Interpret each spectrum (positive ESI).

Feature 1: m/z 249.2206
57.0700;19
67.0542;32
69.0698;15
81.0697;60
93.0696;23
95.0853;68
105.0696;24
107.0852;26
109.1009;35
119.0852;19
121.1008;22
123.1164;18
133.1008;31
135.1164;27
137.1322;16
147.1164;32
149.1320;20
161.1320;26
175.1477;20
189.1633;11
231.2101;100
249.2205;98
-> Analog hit: FA 18:3 | [M+H-H2O]+ | delta -12.0000 | -C. (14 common, 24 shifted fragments) Ion formula C17H29O+. Treat the relationship as a lead only. Eluted at 7.9 min.
Peaks: 57.0700: C4H9+ | 67.0542: C5H7+ | 69.0698: C5H9+ | 81.0697: C6H9+ | 93.0696: C7H9+ | 95.0853: C7H11+ | 105.0696: C8H9+ | 107.0852: C8H11+ | 109.1009: C8H13+ | 119.0852: C9H11+ | 123.1164: C9H15+ | 133.1008: C10H13+ | 135.1164: C10H15+ | 137.1322: C10H17+ | 147.1164: C11H15+ | 149.1320: C11H17+ | 161.1320: C12H17+ | 175.1477: C13H19+ | 189.1633: C14H21+ | 231.2101: C17H27+ | 249.2205: C17H29O+ precursor

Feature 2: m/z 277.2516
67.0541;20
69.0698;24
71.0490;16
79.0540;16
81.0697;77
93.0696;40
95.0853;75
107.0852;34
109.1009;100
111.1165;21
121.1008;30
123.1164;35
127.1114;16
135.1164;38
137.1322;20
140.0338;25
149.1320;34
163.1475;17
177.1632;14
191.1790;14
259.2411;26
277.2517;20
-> The ion is C19H33O+. Estimated probability 1.00. Eluted at 7.9 min.
Peaks: 67.0541: C5H7+ | 69.0698: C5H9+ | 71.0490: C4H7O+ | 79.0540: C6H7+ | 81.0697: C6H9+ | 93.0696: C7H9+ | 95.0853: C7H11+ | 107.0852: C8H11+ | 109.1009: C8H13+ | 111.1165: C8H15+ | 123.1164: C9H15+ | 127.1114: C8H15O+ | 135.1164: C10H15+ | 137.1322: C10H17+ | 149.1320: C11H17+ | 163.1475: C12H19+ | 177.1632: C13H21+ | 191.1790: C14H23+ | 259.2411: C19H31+ | 277.2517: C19H33O+ precursor

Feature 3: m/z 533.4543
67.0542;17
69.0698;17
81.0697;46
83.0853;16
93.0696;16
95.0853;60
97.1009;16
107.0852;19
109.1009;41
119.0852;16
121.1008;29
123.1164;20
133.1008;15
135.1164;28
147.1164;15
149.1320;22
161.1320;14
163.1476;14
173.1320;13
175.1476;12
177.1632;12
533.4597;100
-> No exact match. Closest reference: Protopanaxatriol, CC(C)=CCCC(C)(O)C1CCC2(C)C1C(O)CC1C3(C)CCC(O)C(C)(C)C3C(O)CC12C ([M+H]+ 477.3938), shifted by +56.0626 (+C4H8). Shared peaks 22, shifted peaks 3. Likely C34H60O4, observed as [M+H]+. The scaffold is a hypothesis. Eluted at 7.9 min.
Peaks: 67.0542: C5H7+ | 69.0698: C5H9+ | 81.0697: C6H9+ | 83.0853: C6H11+ | 93.0696: C7H9+ | 95.0853: C7H11+ | 107.0852: C8H11+ | 109.1009: C8H13+ | 119.0852: C9H11+ | 123.1164: C9H15+ | 133.1008: C10H13+ | 135.1164: C10H15+ | 147.1164: C11H15+ | 149.1320: C11H17+ | 161.1320: C12H17+ | 163.1476: C12H19+ | 173.1320: C13H17+ | 175.1476: C13H19+ | 177.1632: C13H21+ | 533.4597: C34H61O4+ precursor

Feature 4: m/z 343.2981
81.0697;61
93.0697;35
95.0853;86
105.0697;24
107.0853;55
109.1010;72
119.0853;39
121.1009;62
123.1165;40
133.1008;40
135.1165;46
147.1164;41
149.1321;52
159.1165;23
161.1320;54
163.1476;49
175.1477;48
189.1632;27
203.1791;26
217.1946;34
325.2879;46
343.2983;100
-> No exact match. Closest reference: 24(S)-hydroxycholesterol, CC(C)C(O)CCC(C)C1CCC2C3CC=C4CC(O)CCC4(C)C3CCC12C ([M+H-H2O]+ 385.3465), shifted by -42.0470 (-C3H6). 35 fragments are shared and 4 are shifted. That gives C24H39O+. The scaffold is a hypothesis. Eluted at 7.9 min.
Peaks: 81.0697: C6H9+ | 93.0697: C7H9+ | 95.0853: C7H11+ | 105.0697: C8H9+ | 107.0853: C8H11+ | 109.1010: C8H13+ | 119.0853: C9H11+ | 123.1165: C9H15+ | 133.1008: C10H13+ | 135.1165: C10H15+ | 147.1164: C11H15+ | 149.1321: C11H17+ | 159.1165: C12H15+ | 161.1320: C12H17+ | 163.1476: C12H19+ | 175.1477: C13H19+ | 189.1632: C14H21+ | 203.1791: C15H23+ | 217.1946: C16H25+ | 325.2879: C24H37+ | 343.2983: C24H39O+ precursor

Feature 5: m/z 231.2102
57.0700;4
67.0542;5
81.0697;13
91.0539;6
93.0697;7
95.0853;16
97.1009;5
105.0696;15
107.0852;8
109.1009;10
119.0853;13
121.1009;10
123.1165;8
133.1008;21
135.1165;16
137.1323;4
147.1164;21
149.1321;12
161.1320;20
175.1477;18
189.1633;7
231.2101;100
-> The ion is C17H27+. Estimated probability 1.00. Co-elutes with scan 1, which gives this ion as a fragment: possibly formed in the source. Eluted at 7.9 min.
Peaks: 57.0700: C4H9+ | 67.0542: C5H7+ | 81.0697: C6H9+ | 91.0539: C7H7+ | 93.0697: C7H9+ | 95.0853: C7H11+ | 97.1009: C7H13+ | 105.0696: C8H9+ | 107.0852: C8H11+ | 109.1009: C8H13+ | 119.0853: C9H11+ | 123.1165: C9H15+ | 133.1008: C10H13+ | 135.1165: C10H15+ | 137.1323: C10H17+ | 147.1164: C11H15+ | 149.1321: C11H17+ | 161.1320: C12H17+ | 175.1477: C13H19+ | 189.1633: C14H21+ | 231.2101: C17H27+ precursor

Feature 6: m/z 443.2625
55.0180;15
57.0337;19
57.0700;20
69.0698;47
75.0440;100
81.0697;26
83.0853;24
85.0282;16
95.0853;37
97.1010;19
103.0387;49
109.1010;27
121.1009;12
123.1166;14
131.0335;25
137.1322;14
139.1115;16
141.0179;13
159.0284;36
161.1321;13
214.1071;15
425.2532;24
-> Tentative composition C23H39O8+. Estimated probability 0.81. Eluted at 8.0 min.
Peaks: 55.0180: C3H3O+ | 57.0337: C3H5O+ | 57.0700: C4H9+ | 69.0698: C5H9+ | 75.0440: C3H7O2+ | 81.0697: C6H9+ | 83.0853: C6H11+ | 85.0282: C4H5O2+ | 95.0853: C7H11+ | 97.1010: C7H13+ | 103.0387: C4H7O3+ | 109.1010: C8H13+ | 123.1166: C9H15+ | 131.0335: C5H7O4+ | 137.1322: C10H17+ | 139.1115: C9H15O+ | 141.0179: C6H5O4+ | 159.0284: C6H7O5+ | 161.1321: C12H17+ | 425.2532: C23H37O7+

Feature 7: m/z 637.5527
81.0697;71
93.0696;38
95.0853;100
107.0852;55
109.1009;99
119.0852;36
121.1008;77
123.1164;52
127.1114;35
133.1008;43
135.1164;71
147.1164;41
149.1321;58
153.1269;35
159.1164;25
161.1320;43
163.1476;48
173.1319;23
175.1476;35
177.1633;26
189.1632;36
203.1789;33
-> Level 4: C43H72O3 | [M+H]+. Eluted at 8.1 min.
Peaks: 81.0697: C6H9+ | 93.0696: C7H9+ | 95.0853: C7H11+ | 107.0852: C8H11+ | 109.1009: C8H13+ | 119.0852: C9H11+ | 123.1164: C9H15+ | 127.1114: C8H15O+ | 133.1008: C10H13+ | 135.1164: C10H15+ | 147.1164: C11H15+ | 149.1321: C11H17+ | 153.1269: C10H17O+ | 159.1164: C12H15+ | 161.1320: C12H17+ | 163.1476: C12H19+ | 173.1319: C13H17+ | 175.1476: C13H19+ | 177.1633: C13H21+ | 189.1632: C14H21+ | 203.1789: C15H23+

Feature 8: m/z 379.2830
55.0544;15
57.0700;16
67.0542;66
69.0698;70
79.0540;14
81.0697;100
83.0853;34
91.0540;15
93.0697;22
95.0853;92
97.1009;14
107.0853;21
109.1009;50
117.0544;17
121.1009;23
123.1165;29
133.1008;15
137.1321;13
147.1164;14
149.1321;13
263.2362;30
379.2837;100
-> The ion is C23H39O4+. Estimated probability 1.00. Eluted at 8.2 min.
Peaks: 55.0544: C4H7+ | 57.0700: C4H9+ | 67.0542: C5H7+ | 69.0698: C5H9+ | 79.0540: C6H7+ | 81.0697: C6H9+ | 83.0853: C6H11+ | 91.0540: C7H7+ | 93.0697: C7H9+ | 95.0853: C7H11+ | 97.1009: C7H13+ | 107.0853: C8H11+ | 109.1009: C8H13+ | 117.0544: C5H9O3+ | 123.1165: C9H15+ | 133.1008: C10H13+ | 137.1321: C10H17+ | 147.1164: C11H15+ | 149.1321: C11H17+ | 263.2362: C18H31O+ | 379.2837: C23H39O4+ precursor

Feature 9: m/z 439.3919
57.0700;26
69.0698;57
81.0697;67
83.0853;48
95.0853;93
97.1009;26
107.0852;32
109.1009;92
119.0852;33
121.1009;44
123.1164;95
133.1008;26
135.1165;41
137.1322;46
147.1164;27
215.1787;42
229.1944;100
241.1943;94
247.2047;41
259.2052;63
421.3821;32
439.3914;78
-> The ion is C31H51O+. Estimated probability 1.00. Eluted at 8.3 min.
Peaks: 57.0700: C4H9+ | 69.0698: C5H9+ | 81.0697: C6H9+ | 83.0853: C6H11+ | 95.0853: C7H11+ | 97.1009: C7H13+ | 107.0852: C8H11+ | 109.1009: C8H13+ | 119.0852: C9H11+ | 123.1164: C9H15+ | 133.1008: C10H13+ | 135.1165: C10H15+ | 137.1322: C10H17+ | 147.1164: C11H15+ | 215.1787: C16H23+ | 229.1944: C17H25+ | 241.1943: C18H25+ | 247.2047: C17H27O+ | 259.2052: C18H27O+ | 421.3821: C31H49+ | 439.3914: C31H51O+ precursor

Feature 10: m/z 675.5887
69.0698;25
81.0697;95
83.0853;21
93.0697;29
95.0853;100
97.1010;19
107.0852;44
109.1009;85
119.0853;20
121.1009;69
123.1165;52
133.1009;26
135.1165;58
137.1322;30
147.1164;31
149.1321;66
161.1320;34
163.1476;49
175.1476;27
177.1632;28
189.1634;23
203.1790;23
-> Level 4: C43H78O5 | [M+H]+. Eluted at 8.3 min.
Peaks: 69.0698: C5H9+ | 81.0697: C6H9+ | 83.0853: C6H11+ | 93.0697: C7H9+ | 95.0853: C7H11+ | 97.1010: C7H13+ | 107.0852: C8H11+ | 109.1009: C8H13+ | 119.0853: C9H11+ | 123.1165: C9H15+ | 133.1009: C10H13+ | 135.1165: C10H15+ | 137.1322: C10H17+ | 147.1164: C11H15+ | 149.1321: C11H17+ | 161.1320: C12H17+ | 163.1476: C12H19+ | 175.1476: C13H19+ | 177.1632: C13H21+ | 189.1634: C14H21+ | 203.1790: C15H23+

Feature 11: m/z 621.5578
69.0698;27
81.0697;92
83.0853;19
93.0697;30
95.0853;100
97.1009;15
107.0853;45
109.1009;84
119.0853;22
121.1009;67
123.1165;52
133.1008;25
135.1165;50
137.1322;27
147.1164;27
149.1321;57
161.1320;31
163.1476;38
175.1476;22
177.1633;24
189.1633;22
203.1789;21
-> Formula only (level 4): ion C43H73O2+; adduct uncertain. Eluted at 8.3 min.
Peaks: 69.0698: C5H9+ | 81.0697: C6H9+ | 83.0853: C6H11+ | 93.0697: C7H9+ | 95.0853: C7H11+ | 97.1009: C7H13+ | 107.0853: C8H11+ | 109.1009: C8H13+ | 119.0853: C9H11+ | 123.1165: C9H15+ | 133.1008: C10H13+ | 135.1165: C10H15+ | 137.1322: C10H17+ | 147.1164: C11H15+ | 149.1321: C11H17+ | 161.1320: C12H17+ | 163.1476: C12H19+ | 175.1476: C13H19+ | 177.1633: C13H21+ | 189.1633: C14H21+ | 203.1789: C15H23+

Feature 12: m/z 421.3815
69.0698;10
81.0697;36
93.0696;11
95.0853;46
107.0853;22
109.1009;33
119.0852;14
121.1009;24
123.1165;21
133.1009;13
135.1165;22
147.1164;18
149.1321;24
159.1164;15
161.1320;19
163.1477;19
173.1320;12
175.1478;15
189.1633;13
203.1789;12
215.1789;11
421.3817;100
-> The ion is C31H49+. Estimated probability 0.91. Eluted at 8.5 min.
Peaks: 69.0698: C5H9+ | 81.0697: C6H9+ | 93.0696: C7H9+ | 95.0853: C7H11+ | 107.0853: C8H11+ | 109.1009: C8H13+ | 119.0852: C9H11+ | 123.1165: C9H15+ | 133.1009: C10H13+ | 135.1165: C10H15+ | 147.1164: C11H15+ | 149.1321: C11H17+ | 159.1164: C12H15+ | 161.1320: C12H17+ | 163.1477: C12H19+ | 173.1320: C13H17+ | 175.1478: C13H19+ | 189.1633: C14H21+ | 203.1789: C15H23+ | 215.1789: C16H23+ | 421.3817: C31H49+ precursor

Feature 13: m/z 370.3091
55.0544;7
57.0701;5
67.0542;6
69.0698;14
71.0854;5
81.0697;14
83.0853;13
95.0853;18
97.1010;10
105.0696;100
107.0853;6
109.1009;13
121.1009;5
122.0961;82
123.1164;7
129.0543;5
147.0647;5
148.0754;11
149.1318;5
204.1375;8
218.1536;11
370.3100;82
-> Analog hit: FA 18:3 amide of phenethylamine | [M+H]+ | delta -12.0000 | -C. (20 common, 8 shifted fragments) Formula C25H39NO, [M+H]+. The link is tentative. Eluted at 8.5 min.
Peaks: 67.0542: C5H7+ | 69.0698: C5H9+ | 71.0854: C5H11+ | 81.0697: C6H9+ | 83.0853: C6H11+ | 95.0853: C7H11+ | 97.1010: C7H13+ | 105.0696: C8H9+ | 107.0853: C8H11+ | 109.1009: C8H13+ | 122.0961: C8H12N+ | 123.1164: C9H15+ | 148.0754: C9H10NO+ | 149.1318: C11H17+ | 204.1375: C13H18NO+ | 218.1536: C14H20NO+ | 370.3100: C25H40NO+ precursor

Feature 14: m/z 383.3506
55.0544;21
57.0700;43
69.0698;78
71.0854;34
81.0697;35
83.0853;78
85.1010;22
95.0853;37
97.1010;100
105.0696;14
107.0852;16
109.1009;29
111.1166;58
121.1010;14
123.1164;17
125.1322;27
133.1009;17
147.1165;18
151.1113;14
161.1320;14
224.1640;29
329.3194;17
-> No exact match. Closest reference: FA 22:1 ([M+H]+ 339.3258), shifted by +44.0262 (+C2H4O). (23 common, 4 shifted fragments) So [M+H]+ of C24H46O3. The scaffold is a hypothesis. Eluted at 8.6 min.
Peaks: 55.0544: C4H7+ | 57.0700: C4H9+ | 69.0698: C5H9+ | 71.0854: C5H11+ | 81.0697: C6H9+ | 83.0853: C6H11+ | 85.1010: C6H13+ | 95.0853: C7H11+ | 97.1010: C7H13+ | 107.0852: C8H11+ | 109.1009: C8H13+ | 111.1166: C8H15+ | 123.1164: C9H15+ | 125.1322: C9H17+ | 151.1113: C10H15O+

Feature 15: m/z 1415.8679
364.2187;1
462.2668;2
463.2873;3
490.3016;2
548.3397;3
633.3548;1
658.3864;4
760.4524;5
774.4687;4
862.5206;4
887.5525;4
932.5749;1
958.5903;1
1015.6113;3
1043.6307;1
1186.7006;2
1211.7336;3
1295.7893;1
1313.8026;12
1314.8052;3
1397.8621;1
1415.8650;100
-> Unassigned. Eluted at 8.7 min.

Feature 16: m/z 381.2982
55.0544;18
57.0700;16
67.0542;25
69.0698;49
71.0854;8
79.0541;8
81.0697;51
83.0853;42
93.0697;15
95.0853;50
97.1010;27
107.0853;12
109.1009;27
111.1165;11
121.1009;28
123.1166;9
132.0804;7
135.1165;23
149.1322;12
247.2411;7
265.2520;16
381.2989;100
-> The ion is C23H41O4+. Estimated probability 1.00. Eluted at 8.7 min.
Peaks: 55.0544: C4H7+ | 57.0700: C4H9+ | 67.0542: C5H7+ | 69.0698: C5H9+ | 71.0854: C5H11+ | 79.0541: C6H7+ | 81.0697: C6H9+ | 83.0853: C6H11+ | 93.0697: C7H9+ | 95.0853: C7H11+ | 97.1010: C7H13+ | 107.0853: C8H11+ | 109.1009: C8H13+ | 111.1165: C8H15+ | 123.1166: C9H15+ | 135.1165: C10H15+ | 149.1322: C11H17+ | 247.2411: C18H31+ | 265.2520: C18H33O+ | 381.2989: C23H41O4+ precursor

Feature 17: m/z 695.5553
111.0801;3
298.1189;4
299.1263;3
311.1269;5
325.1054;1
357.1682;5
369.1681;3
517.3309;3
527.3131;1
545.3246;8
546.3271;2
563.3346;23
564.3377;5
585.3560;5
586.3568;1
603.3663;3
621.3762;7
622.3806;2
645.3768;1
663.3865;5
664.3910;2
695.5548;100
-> Not annotated. Eluted at 8.8 min.

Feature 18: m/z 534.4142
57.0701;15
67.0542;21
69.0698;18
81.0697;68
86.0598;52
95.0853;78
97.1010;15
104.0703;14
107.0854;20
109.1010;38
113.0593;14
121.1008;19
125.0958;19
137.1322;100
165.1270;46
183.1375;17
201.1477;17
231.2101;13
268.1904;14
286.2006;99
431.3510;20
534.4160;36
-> Precursor ion composition C32H56NO5+; no structure assigned. Eluted at 8.8 min.
Peaks: 57.0701: C4H9+ | 67.0542: C5H7+ | 69.0698: C5H9+ | 81.0697: C6H9+ | 95.0853: C7H11+ | 97.1010: C7H13+ | 107.0854: C8H11+ | 109.1010: C8H13+ | 113.0593: C6H9O2+ | 125.0958: C8H13O+ | 137.1322: C10H17+ | 165.1270: C11H17O+ | 183.1375: C11H19O2+ | 201.1477: C11H21O3+ | 231.2101: C17H27+ | 268.1904: C15H26NO3+ | 286.2006: C15H28NO4+ | 431.3510: C28H47O3+ | 534.4160: C32H56NO5+ precursor

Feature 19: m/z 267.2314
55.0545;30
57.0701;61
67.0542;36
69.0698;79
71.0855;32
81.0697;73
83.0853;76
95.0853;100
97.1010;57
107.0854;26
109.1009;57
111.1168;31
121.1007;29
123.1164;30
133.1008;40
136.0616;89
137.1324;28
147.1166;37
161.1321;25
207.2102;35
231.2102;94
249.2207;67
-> The ion is C17H31O2+. Estimated probability 1.00. Eluted at 8.9 min.
Peaks: 55.0545: C4H7+ | 57.0701: C4H9+ | 67.0542: C5H7+ | 69.0698: C5H9+ | 71.0855: C5H11+ | 81.0697: C6H9+ | 83.0853: C6H11+ | 95.0853: C7H11+ | 97.1010: C7H13+ | 107.0854: C8H11+ | 109.1009: C8H13+ | 111.1168: C8H15+ | 123.1164: C9H15+ | 133.1008: C10H13+ | 137.1324: C10H17+ | 207.2102: C15H27+ | 231.2102: C17H27+ | 249.2207: C17H29O+

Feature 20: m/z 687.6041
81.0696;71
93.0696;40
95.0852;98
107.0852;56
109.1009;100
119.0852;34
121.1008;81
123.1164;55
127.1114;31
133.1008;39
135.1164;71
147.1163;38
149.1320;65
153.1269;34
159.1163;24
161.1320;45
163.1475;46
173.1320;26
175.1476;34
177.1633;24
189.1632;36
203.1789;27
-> Best formula C48H78O2 as [M+H]+; not identified further. Eluted at 8.9 min.
Peaks: 81.0696: C6H9+ | 93.0696: C7H9+ | 95.0852: C7H11+ | 107.0852: C8H11+ | 109.1009: C8H13+ | 119.0852: C9H11+ | 123.1164: C9H15+ | 127.1114: C8H15O+ | 133.1008: C10H13+ | 135.1164: C10H15+ | 147.1163: C11H15+ | 149.1320: C11H17+ | 153.1269: C10H17O+ | 159.1163: C12H15+ | 161.1320: C12H17+ | 163.1475: C12H19+ | 173.1320: C13H17+ | 175.1476: C13H19+ | 177.1633: C13H21+ | 189.1632: C14H21+ | 203.1789: C15H23+

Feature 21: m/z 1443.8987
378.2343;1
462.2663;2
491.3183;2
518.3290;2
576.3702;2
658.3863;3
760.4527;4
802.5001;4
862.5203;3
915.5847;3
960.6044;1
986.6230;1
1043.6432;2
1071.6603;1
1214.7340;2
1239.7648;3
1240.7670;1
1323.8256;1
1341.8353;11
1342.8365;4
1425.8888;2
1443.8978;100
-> Not annotated. Eluted at 9.0 min.

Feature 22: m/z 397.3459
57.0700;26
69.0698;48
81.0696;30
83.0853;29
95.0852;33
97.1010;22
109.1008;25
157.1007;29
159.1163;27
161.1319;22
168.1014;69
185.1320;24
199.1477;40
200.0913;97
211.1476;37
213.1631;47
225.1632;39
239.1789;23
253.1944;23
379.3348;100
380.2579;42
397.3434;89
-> The ion is C28H45O+. Estimated probability 1.00. Eluted at 9.1 min.
Peaks: 57.0700: C4H9+ | 69.0698: C5H9+ | 81.0696: C6H9+ | 83.0853: C6H11+ | 95.0852: C7H11+ | 97.1010: C7H13+ | 109.1008: C8H13+ | 157.1007: C12H13+ | 159.1163: C12H15+ | 161.1319: C12H17+ | 185.1320: C14H17+ | 199.1477: C15H19+ | 211.1476: C16H19+ | 213.1631: C16H21+ | 225.1632: C17H21+ | 239.1789: C18H23+ | 253.1944: C19H25+ | 379.3348: C28H43+ | 397.3434: C28H45O+ precursor

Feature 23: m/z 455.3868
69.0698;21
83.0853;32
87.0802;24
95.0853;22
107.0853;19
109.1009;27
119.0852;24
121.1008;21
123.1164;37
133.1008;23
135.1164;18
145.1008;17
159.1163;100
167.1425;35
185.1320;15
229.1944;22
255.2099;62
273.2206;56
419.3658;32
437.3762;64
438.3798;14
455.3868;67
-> The ion is C31H51O2+. Estimated probability 1.00. Eluted at 9.1 min.
Peaks: 69.0698: C5H9+ | 83.0853: C6H11+ | 87.0802: C5H11O+ | 95.0853: C7H11+ | 107.0853: C8H11+ | 109.1009: C8H13+ | 119.0852: C9H11+ | 123.1164: C9H15+ | 133.1008: C10H13+ | 135.1164: C10H15+ | 145.1008: C11H13+ | 159.1163: C12H15+ | 167.1425: C11H19O+ | 185.1320: C14H17+ | 229.1944: C17H25+ | 255.2099: C19H27+ | 273.2206: C19H29O+ | 419.3658: C31H47+ | 437.3762: C31H49O+ | 455.3868: C31H51O2+ precursor

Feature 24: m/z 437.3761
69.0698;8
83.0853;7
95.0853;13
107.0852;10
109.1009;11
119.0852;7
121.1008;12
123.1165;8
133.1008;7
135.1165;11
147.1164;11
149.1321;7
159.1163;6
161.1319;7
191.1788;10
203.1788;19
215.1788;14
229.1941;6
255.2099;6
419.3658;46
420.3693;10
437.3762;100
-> The ion is C31H49O+. Estimated probability 0.98. Co-elutes with scan 23, which gives this ion as a fragment: possibly formed in the source. Eluted at 9.1 min.
Peaks: 69.0698: C5H9+ | 83.0853: C6H11+ | 95.0853: C7H11+ | 107.0852: C8H11+ | 109.1009: C8H13+ | 119.0852: C9H11+ | 123.1165: C9H15+ | 133.1008: C10H13+ | 135.1165: C10H15+ | 147.1164: C11H15+ | 149.1321: C11H17+ | 159.1163: C12H15+ | 161.1319: C12H17+ | 191.1788: C14H23+ | 203.1788: C15H23+ | 215.1788: C16H23+ | 229.1941: C17H25+ | 255.2099: C19H27+ | 419.3658: C31H47+ | 437.3762: C31H49O+ precursor

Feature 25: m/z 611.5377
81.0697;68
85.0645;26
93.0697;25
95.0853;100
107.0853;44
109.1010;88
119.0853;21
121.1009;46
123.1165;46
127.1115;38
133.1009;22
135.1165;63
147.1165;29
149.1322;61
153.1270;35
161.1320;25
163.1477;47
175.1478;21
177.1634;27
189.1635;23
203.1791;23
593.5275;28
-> C41H71O3+ fits the precursor and fragments; [M+H]+ of C41H70O3. Structure not assigned. Eluted at 9.6 min.
Peaks: 81.0697: C6H9+ | 85.0645: C5H9O+ | 93.0697: C7H9+ | 95.0853: C7H11+ | 107.0853: C8H11+ | 109.1010: C8H13+ | 119.0853: C9H11+ | 123.1165: C9H15+ | 127.1115: C8H15O+ | 133.1009: C10H13+ | 135.1165: C10H15+ | 147.1165: C11H15+ | 149.1322: C11H17+ | 153.1270: C10H17O+ | 161.1320: C12H17+ | 163.1477: C12H19+ | 175.1478: C13H19+ | 177.1634: C13H21+ | 189.1635: C14H21+ | 203.1791: C15H23+ | 593.5275: C41H69O2+

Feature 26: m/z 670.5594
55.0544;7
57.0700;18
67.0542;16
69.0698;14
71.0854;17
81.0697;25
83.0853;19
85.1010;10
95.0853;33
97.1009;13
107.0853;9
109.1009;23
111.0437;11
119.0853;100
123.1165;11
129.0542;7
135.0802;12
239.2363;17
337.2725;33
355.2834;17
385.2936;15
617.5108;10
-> The ion is C39H76NO7+. Estimated probability 0.99. Eluted at 9.8 min.
Peaks: 55.0544: C4H7+ | 57.0700: C4H9+ | 67.0542: C5H7+ | 69.0698: C5H9+ | 71.0854: C5H11+ | 81.0697: C6H9+ | 83.0853: C6H11+ | 85.1010: C6H13+ | 95.0853: C7H11+ | 97.1009: C7H13+ | 107.0853: C8H11+ | 109.1009: C8H13+ | 111.0437: C6H7O2+ | 119.0853: C9H11+ | 123.1165: C9H15+ | 129.0542: C6H9O3+ | 135.0802: C9H11O+ | 239.2363: C16H31O+ | 337.2725: C21H37O3+ | 355.2834: C21H39O4+ | 385.2936: C22H41O5+ | 617.5108: C39H69O5+

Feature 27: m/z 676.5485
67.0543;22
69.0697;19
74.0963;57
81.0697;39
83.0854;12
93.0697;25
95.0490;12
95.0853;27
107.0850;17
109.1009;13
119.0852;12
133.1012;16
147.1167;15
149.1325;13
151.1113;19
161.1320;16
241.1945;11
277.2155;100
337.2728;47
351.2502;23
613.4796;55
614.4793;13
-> Formula only (level 4): ion C41H74NO6+; adduct uncertain. Eluted at 10.1 min.
Peaks: 67.0543: C5H7+ | 69.0697: C5H9+ | 81.0697: C6H9+ | 83.0854: C6H11+ | 93.0697: C7H9+ | 95.0490: C6H7O+ | 95.0853: C7H11+ | 107.0850: C8H11+ | 109.1009: C8H13+ | 119.0852: C9H11+ | 133.1012: C10H13+ | 147.1167: C11H15+ | 149.1325: C11H17+ | 151.1113: C10H15O+ | 161.1320: C12H17+ | 241.1945: C18H25+ | 277.2155: C18H29O2+ | 337.2728: C21H37O3+ | 613.4796: C39H65O5+

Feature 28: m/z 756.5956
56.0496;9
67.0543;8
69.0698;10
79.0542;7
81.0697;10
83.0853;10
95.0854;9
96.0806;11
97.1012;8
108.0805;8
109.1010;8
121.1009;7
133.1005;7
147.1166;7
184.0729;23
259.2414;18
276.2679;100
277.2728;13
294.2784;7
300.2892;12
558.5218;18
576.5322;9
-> Likely formula C43H81NO9 ([M+H]+, ion C43H82NO9+). Class: Sphingolipids. Estimated probability 0.97. Eluted at 10.2 min.
Peaks: 56.0496: C3H6N+ | 67.0543: C5H7+ | 69.0698: C5H9+ | 79.0542: C6H7+ | 81.0697: C6H9+ | 83.0853: C6H11+ | 95.0854: C7H11+ | 96.0806: C6H10N+ | 97.1012: C7H13+ | 108.0805: C7H10N+ | 109.1010: C8H13+ | 133.1005: C10H13+ | 147.1166: C11H15+ | 184.0729: C9H12O4+• | 259.2414: C19H31+ | 276.2679: C19H34N+ | 294.2784: C19H36NO+ | 300.2892: C18H38NO2+ | 558.5218: C37H68NO2+ | 576.5322: C37H70NO3+

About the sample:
Species: Alternaria
Mass spectrometer: Q Exactive
Sample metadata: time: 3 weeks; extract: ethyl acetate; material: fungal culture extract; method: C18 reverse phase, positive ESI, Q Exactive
Data set: Chemical and Genetic Fungal Diversity
